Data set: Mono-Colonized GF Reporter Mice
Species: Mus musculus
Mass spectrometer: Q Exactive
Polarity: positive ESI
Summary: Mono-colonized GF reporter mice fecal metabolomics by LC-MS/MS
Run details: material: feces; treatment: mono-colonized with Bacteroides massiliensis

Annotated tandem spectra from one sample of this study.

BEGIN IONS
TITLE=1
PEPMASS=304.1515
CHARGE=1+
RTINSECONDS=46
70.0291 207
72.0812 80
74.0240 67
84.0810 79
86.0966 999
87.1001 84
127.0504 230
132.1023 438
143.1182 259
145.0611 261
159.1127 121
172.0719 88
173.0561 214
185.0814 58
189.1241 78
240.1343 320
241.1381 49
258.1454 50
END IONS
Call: Ion C12H22N3O6+, likely [M+H]+ of C12H21N3O6; structure open. Class: Polypeptides. Confidence 0.95.
Peak assignments: 70.0291 C3H4NO+; 72.0812 C4H10N+; 74.0240 C2H4NO2+; 84.0810 C5H10N+; 86.0966 C5H12N+; 127.0504 C5H7N2O2+ (loss of C7H15NO4); 132.1023 C6H14NO2+ (loss of C6H8N2O4); 143.1182 C7H15N2O+ (loss of C5H7NO5); 145.0611 C5H9N2O3+ (loss of C7H13NO3); 159.1127 C7H15N2O2+ (loss of C5H7NO4); 172.0719 C6H10N3O3+ (loss of C6H12O3); 173.0561 C6H9N2O4+ (loss of C6H13NO2); 185.0814 C9H13O4+ (loss of C3H9N3O2); 189.1241 C8H17N2O3+ (loss of C4H5NO3); 240.1343 C11H18N3O3+ (loss of CH2O2 + H2O); 258.1454 C11H20N3O4+ (loss of CH2O2)
Possible structures for C12H21N3O6 [M+H]+ (probability): Asp-Gly-Leu, CC(C)CC(NC(=O)CNC(=O)C(N)CC(=O)O)C(=O)O 0.16; Asp-Gly-Ile, CCC(C)C(NC(=O)CNC(=O)C(N)CC(=O)O)C(=O)O 0.09; not listed 0.75

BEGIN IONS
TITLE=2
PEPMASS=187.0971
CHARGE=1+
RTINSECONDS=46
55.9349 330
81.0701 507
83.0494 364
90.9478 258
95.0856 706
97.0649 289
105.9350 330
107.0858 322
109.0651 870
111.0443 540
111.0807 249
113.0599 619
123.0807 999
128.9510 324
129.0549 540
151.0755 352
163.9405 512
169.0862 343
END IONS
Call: Formula only (level 4): ion C9H15O4+; adduct uncertain.
Peak assignments: 81.0701 C6H9+ (loss of C3H6O4); 83.0494 C5H7O+ (loss of C4H8O3); 95.0856 C7H11+ (loss of C2H4O4); 97.0649 C6H9O+ (loss of C3H6O3); 107.0858 C8H11+ (loss of CH4O4); 109.0651 C7H9O+ (loss of C2H6O3); 111.0443 C6H7O2+ (loss of C3H8O2); 111.0807 C7H11O+ (loss of C2H4O3); 113.0599 C6H9O2+ (loss of C3H6O2); 129.0549 C6H9O3+ (loss of C3H6O); 151.0755 C9H11O2+ (loss of 2 H2O); 169.0862 C9H13O3+ (loss of H2O)

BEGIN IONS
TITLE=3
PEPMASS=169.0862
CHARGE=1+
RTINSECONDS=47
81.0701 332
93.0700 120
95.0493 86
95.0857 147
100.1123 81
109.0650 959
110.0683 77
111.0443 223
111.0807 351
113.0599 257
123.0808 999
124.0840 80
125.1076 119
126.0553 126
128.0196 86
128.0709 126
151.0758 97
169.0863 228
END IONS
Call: The ion is C9H13O3+. Confidence 1.00.
Peak assignments: 81.0701 C6H9+ (loss of C3H4O3); 93.0700 C7H9+ (loss of C2H4O3); 95.0493 C6H7O+ (loss of C3H6O2); 95.0857 C7H11+ (loss of C2H2O3); 109.0650 C7H9O+ (loss of C2H4O2); 111.0443 C6H7O2+ (loss of C3H6O); 111.0807 C7H11O+ (loss of C2H2O2); 113.0599 C6H9O2+ (loss of C3H4O); 151.0758 C9H11O2+ (loss of H2O); 169.0863 precursor

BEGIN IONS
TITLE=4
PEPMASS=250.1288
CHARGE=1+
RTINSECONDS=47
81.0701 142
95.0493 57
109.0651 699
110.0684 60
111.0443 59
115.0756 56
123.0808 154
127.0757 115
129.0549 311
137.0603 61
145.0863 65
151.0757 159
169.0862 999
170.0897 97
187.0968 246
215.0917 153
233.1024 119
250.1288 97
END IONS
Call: The ion is C10H20NO6+. Confidence 1.00.
Peak assignments: 81.0701 C6H9+ (loss of C4H11NO6); 95.0493 C6H7O+ (loss of C4H13NO5); 109.0651 C7H9O+ (loss of C3H11NO5); 111.0443 C6H7O2+ (loss of C4H13NO4); 115.0756 C6H11O2+ (loss of C4H9NO4); 127.0757 C7H11O2+ (loss of C3H9NO4); 129.0549 C6H9O3+ (loss of C4H11NO3); 137.0603 C8H9O2+ (loss of C2H11NO4); 145.0863 C7H13O3+ (loss of C3H7NO3); 151.0757 C9H11O2+ (loss of CH9NO4); 169.0862 C9H13O3+ (loss of CH7NO3); 187.0968 C9H15O4+ (loss of CH5NO2); 215.0917 C10H15O5+ (loss of H2O + NH3); 233.1024 C10H17O6+ (loss of NH3); 250.1288 precursor

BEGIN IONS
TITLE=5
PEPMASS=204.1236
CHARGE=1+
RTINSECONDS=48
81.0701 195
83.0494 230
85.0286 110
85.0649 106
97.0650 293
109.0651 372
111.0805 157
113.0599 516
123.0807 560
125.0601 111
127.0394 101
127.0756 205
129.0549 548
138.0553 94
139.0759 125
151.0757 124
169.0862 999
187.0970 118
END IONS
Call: The ion is C9H18NO4+. Confidence 1.00.
Peak assignments: 81.0701 C6H9+ (loss of C3H9NO4); 83.0494 C5H7O+ (loss of C4H11NO3); 85.0286 C4H5O2+ (loss of C5H13NO2); 85.0649 C5H9O+ (loss of C4H9NO3); 97.0650 C6H9O+ (loss of C3H9NO3); 109.0651 C7H9O+ (loss of C2H9NO3); 111.0805 C7H11O+ (loss of C2H7NO3); 113.0599 C6H9O2+ (loss of C3H9NO2); 125.0601 C7H9O2+ (loss of C2H9NO2); 127.0394 C6H7O3+ (loss of C3H11NO); 127.0756 C7H11O2+ (loss of C2H7NO2); 129.0549 C6H9O3+ (loss of C3H9NO); 139.0759 C8H11O2+ (loss of CH7NO2); 151.0757 C9H11O2+ (loss of 2 H2O + NH3); 169.0862 C9H13O3+ (loss of H2O + NH3); 187.0970 C9H15O4+ (loss of NH3)

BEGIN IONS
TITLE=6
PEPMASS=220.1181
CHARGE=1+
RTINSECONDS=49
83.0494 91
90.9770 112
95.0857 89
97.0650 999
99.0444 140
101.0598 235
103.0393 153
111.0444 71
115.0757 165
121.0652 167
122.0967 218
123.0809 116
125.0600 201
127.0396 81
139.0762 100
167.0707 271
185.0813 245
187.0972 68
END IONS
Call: The ion is C9H18NO5+. Confidence 1.00.
Peak assignments: 83.0494 C5H7O+ (loss of C4H11NO4); 95.0857 C7H11+ (loss of C2H7NO5); 97.0650 C6H9O+ (loss of C3H9NO4); 99.0444 C5H7O2+ (loss of C4H11NO3); 101.0598 C5H9O2+ (loss of C4H9NO3); 103.0393 C4H7O3+ (loss of C5H11NO2); 111.0444 C6H7O2+ (loss of C3H11NO3); 115.0757 C6H11O2+ (loss of C3H7NO3); 121.0652 C8H9O+ (loss of CH9NO4); 125.0600 C7H9O2+ (loss of C2H9NO3); 127.0396 C6H7O3+ (loss of C3H11NO2); 139.0762 C8H11O2+ (loss of CH7NO3); 167.0707 C9H11O3+ (loss of 2 H2O + NH3); 185.0813 C9H13O4+ (loss of H2O + NH3)

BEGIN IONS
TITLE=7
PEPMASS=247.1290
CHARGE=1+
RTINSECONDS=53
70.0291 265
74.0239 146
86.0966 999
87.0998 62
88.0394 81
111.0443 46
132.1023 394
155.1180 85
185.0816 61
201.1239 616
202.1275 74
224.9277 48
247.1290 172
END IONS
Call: Ion C10H19N2O5+, likely [M+H]+ of C10H18N2O5; structure open. Confidence 0.97.
Peak assignments: 70.0291 C3H4NO+ (loss of C7H15NO4); 74.0239 C2H4NO2+ (loss of C8H15NO3); 86.0966 C5H12N+ (loss of C5H7NO5); 88.0394 C3H6NO2+ (loss of C7H13NO3); 111.0443 C6H7O2+ (loss of C4H12N2O3); 132.1023 C6H14NO2+ (loss of C4H5NO3); 155.1180 C8H15N2O+ (loss of C2H4O4); 185.0816 C9H13O4+ (loss of CH6N2O); 201.1239 C9H17N2O3+ (loss of CH2O2); 247.1290 precursor
Possible structures for C10H18N2O5 [M+H]+ (probability): beta-Aspartylleucine, CC(C)CC(NC(=O)CC(N)C(=O)O)C(=O)O 0.43; Asp-Ile, CCC(C)C(NC(=O)C(N)CC(=O)O)C(=O)O 0.03; not listed 0.54

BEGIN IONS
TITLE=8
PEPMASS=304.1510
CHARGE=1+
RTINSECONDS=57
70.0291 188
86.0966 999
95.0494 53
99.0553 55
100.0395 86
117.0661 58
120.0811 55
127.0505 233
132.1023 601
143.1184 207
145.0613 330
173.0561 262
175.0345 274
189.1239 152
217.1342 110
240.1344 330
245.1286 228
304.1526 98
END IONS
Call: Ion C12H22N3O6+, likely [M+H]+ of C12H21N3O6; structure open. Class: Polypeptides. Confidence 0.96.
Peak assignments: 70.0291 C3H4NO+; 86.0966 C5H12N+; 95.0494 C6H7O+; 99.0553 C4H7N2O+; 100.0395 C4H6NO2+; 117.0661 C4H9N2O2+ (loss of C8H13NO4); 120.0811 C8H10N+ (loss of C4H12N2O6); 127.0505 C5H7N2O2+ (loss of C7H15NO4); 132.1023 C6H14NO2+ (loss of C6H8N2O4); 143.1184 C7H15N2O+ (loss of C5H7NO5); 145.0613 C5H9N2O3+ (loss of C7H13NO3); 173.0561 C6H9N2O4+ (loss of C6H13NO2); 175.0345 C5H7N2O5+ (loss of C7H15NO); 189.1239 C8H17N2O3+ (loss of C4H5NO3); 240.1344 C11H18N3O3+ (loss of CH2O2 + H2O); 304.1526 precursor
Possible structures for C12H21N3O6 [M+H]+ (probability): Asp-Gly-Leu, CC(C)CC(NC(=O)CNC(=O)C(N)CC(=O)O)C(=O)O 0.16; Asp-Gly-Ile, CCC(C)C(NC(=O)CNC(=O)C(N)CC(=O)O)C(=O)O 0.09; not listed 0.75

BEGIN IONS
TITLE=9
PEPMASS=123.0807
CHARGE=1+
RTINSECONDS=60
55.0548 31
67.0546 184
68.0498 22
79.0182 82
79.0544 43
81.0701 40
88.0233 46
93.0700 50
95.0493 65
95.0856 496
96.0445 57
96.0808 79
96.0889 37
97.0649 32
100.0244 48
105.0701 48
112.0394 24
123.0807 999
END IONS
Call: The ion is C8H11O+. Confidence 1.00.
Peak assignments: 55.0548 C4H7+ (loss of C4H4O); 67.0546 C5H7+ (loss of C3H4O); 79.0182 C5H3O+ (loss of C3H8); 79.0544 C6H7+ (loss of C2H4O); 81.0701 C6H9+ (loss of C2H2O); 93.0700 C7H9+ (loss of CH2O); 95.0493 C6H7O+ (loss of C2H4); 95.0856 C7H11+ (loss of CO); 97.0649 C6H9O+ (loss of C2H2); 105.0701 C8H9+ (loss of H2O)

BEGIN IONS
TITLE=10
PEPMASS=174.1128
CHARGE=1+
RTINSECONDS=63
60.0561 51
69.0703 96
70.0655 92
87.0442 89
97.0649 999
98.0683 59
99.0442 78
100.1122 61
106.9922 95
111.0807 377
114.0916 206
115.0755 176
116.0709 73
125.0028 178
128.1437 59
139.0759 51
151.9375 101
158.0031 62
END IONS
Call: The ion is C8H16NO3+. Confidence 0.99.
Peak assignments: 69.0703 C5H9+ (loss of C3H7NO3); 70.0655 C4H8N+ (loss of C4H8O3); 87.0442 C4H7O2+ (loss of C4H9NO); 97.0649 C6H9O+ (loss of C2H7NO2); 99.0442 C5H7O2+ (loss of C3H9NO); 100.1122 C6H14N+ (loss of C2H2O3); 111.0807 C7H11O+ (loss of CH5NO2); 114.0916 C6H12NO+ (loss of C2H4O2); 115.0755 C6H11O2+ (loss of C2H5NO); 116.0709 C5H10NO2+ (loss of C3H6O); 139.0759 C8H11O2+ (loss of H2O + NH3)

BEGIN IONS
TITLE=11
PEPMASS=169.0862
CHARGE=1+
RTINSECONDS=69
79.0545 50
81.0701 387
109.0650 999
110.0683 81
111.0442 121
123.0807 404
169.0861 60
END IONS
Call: The ion is C9H13O3+. Confidence 1.00.
Peak assignments: 79.0545 C6H7+ (loss of C3H6O3); 81.0701 C6H9+ (loss of C3H4O3); 109.0650 C7H9O+ (loss of C2H4O2); 111.0442 C6H7O2+ (loss of C3H6O); 169.0861 precursor

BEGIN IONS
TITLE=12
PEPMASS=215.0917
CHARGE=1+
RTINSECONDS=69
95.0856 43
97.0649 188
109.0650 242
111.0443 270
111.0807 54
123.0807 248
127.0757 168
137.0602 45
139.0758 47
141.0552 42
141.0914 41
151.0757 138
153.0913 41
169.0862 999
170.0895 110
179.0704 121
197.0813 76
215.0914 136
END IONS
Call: The ion is C10H15O5+. Confidence 0.99.
Peak assignments: 95.0856 C7H11+ (loss of C3H4O5); 97.0649 C6H9O+ (loss of C4H6O4); 109.0650 C7H9O+ (loss of C3H6O4); 111.0443 C6H7O2+ (loss of C4H8O3); 111.0807 C7H11O+ (loss of C3H4O4); 127.0757 C7H11O2+ (loss of C3H4O3); 137.0602 C8H9O2+ (loss of C2H6O3); 139.0758 C8H11O2+ (loss of C2H4O3); 141.0552 C7H9O3+ (loss of C3H6O2); 141.0914 C8H13O2+ (loss of C2H2O3); 151.0757 C9H11O2+ (loss of CH2O2 + H2O); 153.0913 C9H13O2+ (loss of CH2O3); 169.0862 C9H13O3+ (loss of CH2O2); 179.0704 C10H11O3+ (loss of 2 H2O); 197.0813 C10H13O4+ (loss of H2O); 215.0914 precursor

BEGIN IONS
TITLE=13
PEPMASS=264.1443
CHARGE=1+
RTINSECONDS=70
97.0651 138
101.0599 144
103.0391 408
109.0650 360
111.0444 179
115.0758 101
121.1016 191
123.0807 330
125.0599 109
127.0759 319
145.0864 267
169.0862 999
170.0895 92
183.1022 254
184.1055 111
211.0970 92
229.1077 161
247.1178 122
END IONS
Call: The ion is C11H22NO6+. Confidence 0.99.
Peak assignments: 97.0651 C6H9O+ (loss of C5H13NO5); 101.0599 C5H9O2+ (loss of C6H13NO4); 103.0391 C4H7O3+ (loss of C7H15NO3); 109.0650 C7H9O+ (loss of C4H13NO5); 111.0444 C6H7O2+ (loss of C5H15NO4); 115.0758 C6H11O2+ (loss of C5H11NO4); 125.0599 C7H9O2+ (loss of C4H13NO4); 127.0759 C7H11O2+ (loss of C4H11NO4); 145.0864 C7H13O3+ (loss of C4H9NO3); 169.0862 C9H13O3+ (loss of C2H9NO3); 183.1022 C10H15O3+ (loss of CH7NO3); 211.0970 C11H15O4+ (loss of 2 H2O + NH3); 229.1077 C11H17O5+ (loss of H2O + NH3); 247.1178 C11H19O6+ (loss of NH3)

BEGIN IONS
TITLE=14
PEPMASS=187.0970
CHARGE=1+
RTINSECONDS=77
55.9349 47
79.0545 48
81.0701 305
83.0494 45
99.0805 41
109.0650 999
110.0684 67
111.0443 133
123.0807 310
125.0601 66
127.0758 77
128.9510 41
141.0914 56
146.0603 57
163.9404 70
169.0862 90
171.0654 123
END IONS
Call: The ion is C9H15O4+. Confidence 0.96.
Peak assignments: 79.0545 C6H7+ (loss of C3H8O4); 81.0701 C6H9+ (loss of C3H6O4); 83.0494 C5H7O+ (loss of C4H8O3); 99.0805 C6H11O+ (loss of C3H4O3); 109.0650 C7H9O+ (loss of C2H6O3); 111.0443 C6H7O2+ (loss of C3H8O2); 125.0601 C7H9O2+ (loss of C2H6O2); 127.0758 C7H11O2+ (loss of C2H4O2); 141.0914 C8H13O2+ (loss of CH2O2); 169.0862 C9H13O3+ (loss of H2O); 171.0654 C8H11O4+ (loss of CH4)

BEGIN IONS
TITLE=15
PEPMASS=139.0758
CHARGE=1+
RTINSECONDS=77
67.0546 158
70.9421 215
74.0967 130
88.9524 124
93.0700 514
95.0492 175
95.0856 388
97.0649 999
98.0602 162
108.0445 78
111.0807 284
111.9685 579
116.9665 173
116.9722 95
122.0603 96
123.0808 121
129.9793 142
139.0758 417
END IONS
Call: The ion is C8H11O2+. Confidence 0.93.
Peak assignments: 67.0546 C5H7+ (loss of C3H4O2); 93.0700 C7H9+ (loss of CH2O2); 95.0492 C6H7O+ (loss of C2H4O); 95.0856 C7H11+ (loss of CO2); 97.0649 C6H9O+ (loss of C2H2O); 111.0807 C7H11O+ (loss of CO); 139.0758 precursor

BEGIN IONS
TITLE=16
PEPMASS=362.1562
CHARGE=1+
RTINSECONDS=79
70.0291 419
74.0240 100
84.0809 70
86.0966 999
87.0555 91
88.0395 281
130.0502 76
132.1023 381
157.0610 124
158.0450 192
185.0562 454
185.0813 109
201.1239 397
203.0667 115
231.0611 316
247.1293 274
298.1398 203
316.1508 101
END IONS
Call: Ion C14H24N3O8+, likely [M+H]+ of C14H23N3O8; structure open. Confidence 0.97.
Peak assignments: 70.0291 C3H4NO+; 74.0240 C2H4NO2+; 84.0809 C5H10N+; 86.0966 C5H12N+; 87.0555 C3H7N2O+; 88.0395 C3H6NO2+; 130.0502 C5H8NO3+; 132.1023 C6H14NO2+; 157.0610 C6H9N2O3+; 158.0450 C6H8NO4+; 185.0562 C7H9N2O4+ (loss of C7H15NO4); 185.0813 C9H13O4+ (loss of C5H11N3O4); 201.1239 C9H17N2O3+ (loss of C5H7NO5); 203.0667 C7H11N2O5+ (loss of C7H13NO3); 231.0611 C8H11N2O6+ (loss of C6H13NO2); 247.1293 C10H19N2O5+ (loss of C4H5NO3); 298.1398 C13H20N3O5+ (loss of CH2O2 + H2O); 316.1508 C13H22N3O6+ (loss of CH2O2)
Possible structures for C14H23N3O8 [M+H]+ (probability): Asp-Asp-Ile, CCC(C)C(NC(=O)C(CC(=O)O)NC(=O)C(N)CC(=O)O)C(=O)O 0.12; Asp-Asp-Leu, CC(C)CC(NC(=O)C(CC(=O)O)NC(=O)C(N)CC(=O)O)C(=O)O 0.11; not listed 0.77

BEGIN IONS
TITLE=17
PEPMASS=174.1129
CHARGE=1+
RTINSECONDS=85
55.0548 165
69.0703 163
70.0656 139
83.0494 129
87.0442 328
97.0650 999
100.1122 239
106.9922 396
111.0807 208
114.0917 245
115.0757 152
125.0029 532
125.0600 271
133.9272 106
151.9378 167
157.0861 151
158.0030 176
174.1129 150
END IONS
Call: The ion is C8H16NO3+. Confidence 0.99.
Peak assignments: 55.0548 C4H7+ (loss of C4H9NO3); 69.0703 C5H9+ (loss of C3H7NO3); 70.0656 C4H8N+ (loss of C4H8O3); 83.0494 C5H7O+ (loss of C3H9NO2); 87.0442 C4H7O2+ (loss of C4H9NO); 97.0650 C6H9O+ (loss of C2H7NO2); 100.1122 C6H14N+ (loss of C2H2O3); 111.0807 C7H11O+ (loss of CH5NO2); 114.0917 C6H12NO+ (loss of C2H4O2); 115.0757 C6H11O2+ (loss of C2H5NO); 125.0600 C7H9O2+ (loss of CH7NO); 157.0861 C8H13O3+ (loss of NH3); 174.1129 precursor

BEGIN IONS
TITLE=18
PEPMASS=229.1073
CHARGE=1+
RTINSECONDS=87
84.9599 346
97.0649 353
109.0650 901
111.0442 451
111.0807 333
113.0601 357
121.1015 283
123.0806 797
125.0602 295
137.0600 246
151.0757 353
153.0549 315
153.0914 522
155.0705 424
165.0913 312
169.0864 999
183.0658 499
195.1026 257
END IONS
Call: Level 4: C11H16O5 | [M+H]+.
Peak assignments: 97.0649 C6H9O+ (loss of C5H8O4); 109.0650 C7H9O+ (loss of C4H8O4); 111.0442 C6H7O2+ (loss of C5H10O3); 111.0807 C7H11O+ (loss of C4H6O4); 113.0601 C6H9O2+ (loss of C5H8O3); 125.0602 C7H9O2+ (loss of C4H8O3); 137.0600 C8H9O2+ (loss of C3H8O3); 151.0757 C9H11O2+ (loss of C2H6O3); 153.0549 C8H9O3+ (loss of C3H8O2); 153.0914 C9H13O2+ (loss of C2H4O3); 155.0705 C8H11O3+ (loss of C3H6O2); 165.0913 C10H13O2+ (loss of CH2O2 + H2O); 169.0864 C9H13O3+ (loss of C2H4O2); 183.0658 C9H11O4+ (loss of C2H6O)

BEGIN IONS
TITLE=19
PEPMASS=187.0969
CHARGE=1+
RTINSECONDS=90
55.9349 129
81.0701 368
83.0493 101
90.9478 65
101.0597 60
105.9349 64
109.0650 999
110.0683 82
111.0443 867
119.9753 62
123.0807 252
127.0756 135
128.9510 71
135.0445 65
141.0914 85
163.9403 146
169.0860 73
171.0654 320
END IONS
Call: The ion is C9H15O4+. Confidence 0.96.
Peak assignments: 81.0701 C6H9+ (loss of C3H6O4); 83.0493 C5H7O+ (loss of C4H8O3); 101.0597 C5H9O2+ (loss of C4H6O2); 109.0650 C7H9O+ (loss of C2H6O3); 111.0443 C6H7O2+ (loss of C3H8O2); 127.0756 C7H11O2+ (loss of C2H4O2); 135.0445 C8H7O2+ (loss of CH8O2); 141.0914 C8H13O2+ (loss of CH2O2); 169.0860 C9H13O3+ (loss of H2O); 171.0654 C8H11O4+ (loss of CH4)

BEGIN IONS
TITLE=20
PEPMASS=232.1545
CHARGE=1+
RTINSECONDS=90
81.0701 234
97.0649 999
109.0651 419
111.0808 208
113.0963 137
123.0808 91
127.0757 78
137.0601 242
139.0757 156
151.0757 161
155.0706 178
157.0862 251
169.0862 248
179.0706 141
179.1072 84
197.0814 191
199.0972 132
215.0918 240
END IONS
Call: Ion C11H22NO4+, likely [M+NH4]+ of C11H18O4; structure open. Confidence 0.97.
Peak assignments: 81.0701 C6H9+ (loss of C5H13NO4); 97.0649 C6H9O+ (loss of C5H13NO3); 109.0651 C7H9O+ (loss of C4H13NO3); 111.0808 C7H11O+ (loss of C4H11NO3); 113.0963 C7H13O+ (loss of C4H9NO3); 127.0757 C7H11O2+ (loss of C4H11NO2); 137.0601 C8H9O2+ (loss of C3H13NO2); 139.0757 C8H11O2+ (loss of C3H11NO2); 151.0757 C9H11O2+ (loss of C2H11NO2); 155.0706 C8H11O3+ (loss of C3H11NO); 157.0862 C8H13O3+ (loss of C3H9NO); 169.0862 C9H13O3+ (loss of C2H9NO); 179.1072 C11H15O2+ (loss of 2 H2O + NH3)
